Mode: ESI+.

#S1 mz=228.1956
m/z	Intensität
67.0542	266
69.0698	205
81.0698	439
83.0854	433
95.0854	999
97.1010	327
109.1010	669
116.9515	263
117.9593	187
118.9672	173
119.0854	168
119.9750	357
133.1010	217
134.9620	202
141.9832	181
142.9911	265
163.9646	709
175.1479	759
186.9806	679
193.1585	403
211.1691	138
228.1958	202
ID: Ion formula C13H26NO2+; adduct and structure open. Estimated probability 0.99. Retention 520 s.
Peak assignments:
- m/z 67.0542 C5H7+ (C8H19NO2 lost)
- m/z 69.0698 C5H9+ (C8H17NO2 lost)
- m/z 81.0698 C6H9+ (C7H17NO2 lost)
- m/z 83.0854 C6H11+ (C7H15NO2 lost)
- m/z 95.0854 C7H11+ (C6H15NO2 lost)
- m/z 97.1010 C7H13+ (C6H13NO2 lost)
- m/z 109.1010 C8H13+ (C5H13NO2 lost)
- m/z 119.0854 C9H11+ (C4H15NO2 lost)
- m/z 133.1010 C10H13+ (C3H13NO2 lost)
- m/z 175.1479 C13H19+ (2 H2O + NH3 lost)
- m/z 193.1585 C13H21O+ (H2O + NH3 lost)
- m/z 211.1691 C13H23O2+ (NH3 lost)
- m/z 228.1958 C13H26NO2+ (precursor)

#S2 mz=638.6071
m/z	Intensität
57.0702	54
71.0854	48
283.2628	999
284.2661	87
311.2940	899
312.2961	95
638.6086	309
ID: Ion formula C40H80NO4+; adduct and structure open. Estimated probability 0.95. Retention 512 s.
Peak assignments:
- m/z 57.0702 C4H9+
- m/z 71.0854 C5H11+
- m/z 283.2628 C18H35O2+
- m/z 311.2940 C20H39O2+
- m/z 638.6086 C40H80NO4+ (precursor)

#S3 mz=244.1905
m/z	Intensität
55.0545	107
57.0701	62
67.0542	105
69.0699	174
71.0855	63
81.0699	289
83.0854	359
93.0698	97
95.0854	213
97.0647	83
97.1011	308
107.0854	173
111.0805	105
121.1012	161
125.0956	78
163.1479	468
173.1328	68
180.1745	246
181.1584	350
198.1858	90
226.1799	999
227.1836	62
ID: Likely formula C13H25NO3 ([M+H]+, ion C13H26NO3+). Class: Fatty Acyls. Estimated probability 0.96. Retention 525 s.
Possible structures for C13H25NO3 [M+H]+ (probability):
- 13-amino-13-oxotridecanoic acid, NC(=O)CCCCCCCCCCCC(=O)O (in silico) 0.21
- not listed 0.79
Peak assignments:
- m/z 55.0545 C4H7+ (C9H19NO3 lost)
- m/z 57.0701 C4H9+ (C9H17NO3 lost)
- m/z 67.0542 C5H7+ (C8H19NO3 lost)
- m/z 69.0699 C5H9+ (C8H17NO3 lost)
- m/z 71.0855 C5H11+ (C8H15NO3 lost)
- m/z 81.0699 C6H9+ (C7H17NO3 lost)
- m/z 83.0854 C6H11+ (C7H15NO3 lost)
- m/z 93.0698 C7H9+ (C6H17NO3 lost)
- m/z 95.0854 C7H11+ (C6H15NO3 lost)
- m/z 97.0647 C6H9O+ (C7H17NO2 lost)
- m/z 97.1011 C7H13+ (C6H13NO3 lost)
- m/z 107.0854 C8H11+ (C5H15NO3 lost)
- m/z 111.0805 C7H11O+ (C6H15NO2 lost)
- m/z 121.1012 C9H13+ (C4H13NO3 lost)
- m/z 125.0956 C8H13O+ (C5H13NO2 lost)
- m/z 163.1479 C12H19+ (CH7NO3 lost)
- m/z 173.1328 C13H17+ (H9NO3 lost)
- m/z 180.1745 C12H22N+ (CH2O2 + H2O lost)
- m/z 181.1584 C12H21O+ (CH5NO2 lost)
- m/z 198.1858 C12H24NO+ (CH2O2 lost)
- m/z 226.1799 C13H24NO2+ (H2O lost)

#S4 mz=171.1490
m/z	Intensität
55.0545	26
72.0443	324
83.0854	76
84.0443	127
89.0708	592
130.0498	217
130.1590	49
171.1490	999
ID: Likely formula C9H18N2O ([M+H]+, ion C9H19N2O+). Estimated probability 0.92. Retention 518 s.
Possible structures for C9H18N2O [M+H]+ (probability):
- 3-Cyclohexyl-1,1-dimethylurea, CN(C)C(=O)NC1CCCCC1 0.14
- not listed 0.86
Peak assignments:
- m/z 55.0545 C4H7+ (C5H12N2O lost)
- m/z 72.0443 C3H6NO+ (C6H13N lost)
- m/z 83.0854 C6H11+ (C3H8N2O lost)
- m/z 84.0443 C4H6NO+ (C5H13N lost)
- m/z 89.0708 C3H9N2O+ (C6H10 lost)
- m/z 171.1490 C9H19N2O+ (precursor)

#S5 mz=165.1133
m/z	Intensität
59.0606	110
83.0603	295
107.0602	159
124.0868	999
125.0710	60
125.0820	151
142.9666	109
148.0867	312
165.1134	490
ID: Ion formula C8H13N4+; adduct and structure open. Estimated probability 1.00. Retention 527 s.
Peak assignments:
- m/z 59.0606 C2H7N2+ (C6H6N2 lost)
- m/z 83.0603 C4H7N2+ (C4H6N2 lost)
- m/z 107.0602 C6H7N2+ (C2H6N2 lost)
- m/z 124.0868 C6H10N3+ (C2H3N lost)
- m/z 125.0820 C5H9N4+ (C3H4 lost)
- m/z 148.0867 C8H10N3+ (NH3 lost)
- m/z 165.1134 C8H13N4+ (precursor)

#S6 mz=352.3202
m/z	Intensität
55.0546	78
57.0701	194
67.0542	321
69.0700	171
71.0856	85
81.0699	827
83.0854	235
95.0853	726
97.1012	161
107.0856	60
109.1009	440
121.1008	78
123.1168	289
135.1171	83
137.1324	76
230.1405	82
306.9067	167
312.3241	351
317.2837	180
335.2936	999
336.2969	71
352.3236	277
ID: Likely formula C22H38O2 ([M+NH4]+, ion C22H42NO2+). Class: Fatty Acyls. Estimated probability 0.90. Retention 530 s.
Peak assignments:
- m/z 55.0546 C4H7+
- m/z 57.0701 C4H9+
- m/z 67.0542 C5H7+
- m/z 69.0700 C5H9+
- m/z 71.0856 C5H11+
- m/z 81.0699 C6H9+
- m/z 83.0854 C6H11+
- m/z 95.0853 C7H11+
- m/z 97.1012 C7H13+
- m/z 107.0856 C8H11+
- m/z 109.1009 C8H13+
- m/z 121.1008 C9H13+
- m/z 123.1168 C9H15+
- m/z 135.1171 C10H15+
- m/z 137.1324 C10H17+
- m/z 317.2837 C22H37O+ (H2O + NH3 lost)
- m/z 335.2936 C22H39O2+ (NH3 lost)
- m/z 352.3236 C22H42NO2+ (precursor)

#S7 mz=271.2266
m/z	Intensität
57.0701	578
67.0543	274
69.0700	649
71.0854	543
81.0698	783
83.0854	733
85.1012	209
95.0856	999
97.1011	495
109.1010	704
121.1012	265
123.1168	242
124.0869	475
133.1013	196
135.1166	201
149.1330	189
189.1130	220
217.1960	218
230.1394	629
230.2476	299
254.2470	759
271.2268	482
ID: Ion formula C16H31O3+; adduct and structure open. Estimated probability 0.94. Retention 516 s.
Peak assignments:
- m/z 57.0701 C4H9+
- m/z 67.0543 C5H7+
- m/z 69.0700 C5H9+
- m/z 71.0854 C5H11+
- m/z 81.0698 C6H9+ (C10H22O3 lost)
- m/z 83.0854 C6H11+ (C10H20O3 lost)
- m/z 85.1012 C6H13+ (C10H18O3 lost)
- m/z 95.0856 C7H11+ (C9H20O3 lost)
- m/z 97.1011 C7H13+ (C9H18O3 lost)
- m/z 109.1010 C8H13+ (C8H18O3 lost)
- m/z 121.1012 C9H13+ (C7H18O3 lost)
- m/z 123.1168 C9H15+ (C7H16O3 lost)
- m/z 133.1013 C10H13+ (C6H18O3 lost)
- m/z 135.1166 C10H15+ (C6H16O3 lost)
- m/z 149.1330 C11H17+ (C5H14O3 lost)
- m/z 271.2268 C16H31O3+ (precursor)

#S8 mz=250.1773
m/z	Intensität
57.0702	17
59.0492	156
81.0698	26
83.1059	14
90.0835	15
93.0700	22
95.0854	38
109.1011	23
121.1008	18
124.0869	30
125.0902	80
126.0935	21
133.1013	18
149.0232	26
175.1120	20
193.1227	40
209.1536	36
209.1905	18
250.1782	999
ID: Ion formula C13H25NNaO2+; adduct and structure open. Another ion of the same compound would help confirm this. Estimated probability 0.97. Retention 527 s.
Peak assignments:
- m/z 57.0702 C4H9+ (C9H16NNaO2 lost)
- m/z 59.0492 C3H7O+ (C10H18NNaO lost)
- m/z 81.0698 C6H9+ (C7H16NNaO2 lost)
- m/z 93.0700 C7H9+ (C6H16NNaO2 lost)
- m/z 95.0854 C7H11+ (C6H14NNaO2 lost)
- m/z 109.1011 C8H13+ (C5H12NNaO2 lost)
- m/z 121.1008 C9H13+ (C4H12NNaO2 lost)
- m/z 133.1013 C10H13+ (C3H12NNaO2 lost)
- m/z 209.1536 C13H21O2+ (H4NNa lost)
- m/z 250.1782 C13H25NNaO2+ (precursor)

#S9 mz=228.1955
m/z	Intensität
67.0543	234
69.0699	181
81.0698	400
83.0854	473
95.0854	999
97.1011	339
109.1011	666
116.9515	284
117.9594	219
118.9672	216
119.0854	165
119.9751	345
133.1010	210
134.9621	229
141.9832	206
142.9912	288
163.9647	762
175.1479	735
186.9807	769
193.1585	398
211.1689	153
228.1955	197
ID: Ion formula C13H26NO2+; adduct and structure open. Estimated probability 0.99. Retention 531 s.
Peak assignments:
- m/z 67.0543 C5H7+ (C8H19NO2 lost)
- m/z 69.0699 C5H9+ (C8H17NO2 lost)
- m/z 81.0698 C6H9+ (C7H17NO2 lost)
- m/z 83.0854 C6H11+ (C7H15NO2 lost)
- m/z 95.0854 C7H11+ (C6H15NO2 lost)
- m/z 97.1011 C7H13+ (C6H13NO2 lost)
- m/z 109.1011 C8H13+ (C5H13NO2 lost)
- m/z 119.0854 C9H11+ (C4H15NO2 lost)
- m/z 133.1010 C10H13+ (C3H13NO2 lost)
- m/z 175.1479 C13H19+ (2 H2O + NH3 lost)
- m/z 193.1585 C13H21O+ (H2O + NH3 lost)
- m/z 211.1689 C13H23O2+ (NH3 lost)
- m/z 228.1955 C13H26NO2+ (precursor)

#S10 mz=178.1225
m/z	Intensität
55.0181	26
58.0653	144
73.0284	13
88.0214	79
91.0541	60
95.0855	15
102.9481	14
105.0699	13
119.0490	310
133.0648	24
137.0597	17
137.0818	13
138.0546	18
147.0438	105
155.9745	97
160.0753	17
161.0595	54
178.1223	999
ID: Ion formula C11H16NO+; adduct and structure open. Estimated probability 0.94. Retention 526 s.
Possible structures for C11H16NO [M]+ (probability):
- trimethyl(phenacyl)azanium, C[N+](C)(C)CC(=O)c1ccccc1 0.29
- (2-formylphenyl)methyl-trimethylazanium, C[N+](C)(C)Cc1ccccc1C=O 0.06
- not listed 0.65
Peak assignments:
- m/z 55.0181 C3H3O+ (C8H13N lost)
- m/z 58.0653 C3H8N+ (C8H8O lost)
- m/z 91.0541 C7H7+ (C4H9NO lost)
- m/z 95.0855 C7H11+ (C4H5NO lost)
- m/z 105.0699 C8H9+ (C3H7NO lost)
- m/z 119.0490 C8H7O+ (C3H9N lost)
- m/z 133.0648 C9H9O+ (C2H7N lost)
- m/z 178.1223 C11H16NO+ (precursor)

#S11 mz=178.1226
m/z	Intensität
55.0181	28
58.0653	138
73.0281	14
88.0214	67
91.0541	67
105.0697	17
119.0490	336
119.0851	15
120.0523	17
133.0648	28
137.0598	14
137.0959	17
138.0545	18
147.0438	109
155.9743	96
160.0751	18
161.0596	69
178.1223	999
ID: Ion formula C11H16NO+; adduct and structure open. Estimated probability 0.94. Retention 515 s.
Possible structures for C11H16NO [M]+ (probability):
- trimethyl(phenacyl)azanium, C[N+](C)(C)CC(=O)c1ccccc1 0.29
- (2-formylphenyl)methyl-trimethylazanium, C[N+](C)(C)Cc1ccccc1C=O 0.06
- not listed 0.65
Peak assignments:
- m/z 55.0181 C3H3O+ (C8H13N lost)
- m/z 58.0653 C3H8N+ (C8H8O lost)
- m/z 91.0541 C7H7+ (C4H9NO lost)
- m/z 105.0697 C8H9+ (C3H7NO lost)
- m/z 119.0490 C8H7O+ (C3H9N lost)
- m/z 119.0851 C9H11+ (C2H5NO lost)
- m/z 133.0648 C9H9O+ (C2H7N lost)
- m/z 137.0959 C9H13O+ (C2H3N lost)
- m/z 178.1223 C11H16NO+ (precursor)

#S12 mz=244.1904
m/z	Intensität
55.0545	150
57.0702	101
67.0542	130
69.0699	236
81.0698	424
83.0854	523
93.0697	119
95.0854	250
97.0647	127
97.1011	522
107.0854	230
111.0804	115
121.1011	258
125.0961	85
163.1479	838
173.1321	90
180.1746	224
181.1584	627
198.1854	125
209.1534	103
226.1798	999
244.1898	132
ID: Ion formula C13H26NO3+; adduct and structure open. Class: Fatty Acyls. Estimated probability 1.00. Retention 514 s.
Peak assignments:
- m/z 55.0545 C4H7+ (C9H19NO3 lost)
- m/z 57.0702 C4H9+ (C9H17NO3 lost)
- m/z 67.0542 C5H7+ (C8H19NO3 lost)
- m/z 69.0699 C5H9+ (C8H17NO3 lost)
- m/z 81.0698 C6H9+ (C7H17NO3 lost)
- m/z 83.0854 C6H11+ (C7H15NO3 lost)
- m/z 93.0697 C7H9+ (C6H17NO3 lost)
- m/z 95.0854 C7H11+ (C6H15NO3 lost)
- m/z 97.0647 C6H9O+ (C7H17NO2 lost)
- m/z 97.1011 C7H13+ (C6H13NO3 lost)
- m/z 107.0854 C8H11+ (C5H15NO3 lost)
- m/z 111.0804 C7H11O+ (C6H15NO2 lost)
- m/z 121.1011 C9H13+ (C4H13NO3 lost)
- m/z 125.0961 C8H13O+ (C5H13NO2 lost)
- m/z 163.1479 C12H19+ (CH7NO3 lost)
- m/z 173.1321 C13H17+ (H9NO3 lost)
- m/z 180.1746 C12H22N+ (CH2O2 + H2O lost)
- m/z 181.1584 C12H21O+ (CH5NO2 lost)
- m/z 198.1854 C12H24NO+ (CH2O2 lost)
- m/z 209.1534 C13H21O2+ (H2O + NH3 lost)
- m/z 226.1798 C13H24NO2+ (H2O lost)
- m/z 244.1898 C13H26NO3+ (precursor)

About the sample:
MS platform: Q Exactive
Run type: blank
Method: C18 positive ESI Q Exactive Plus
Data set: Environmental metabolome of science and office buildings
Keywords: built environment
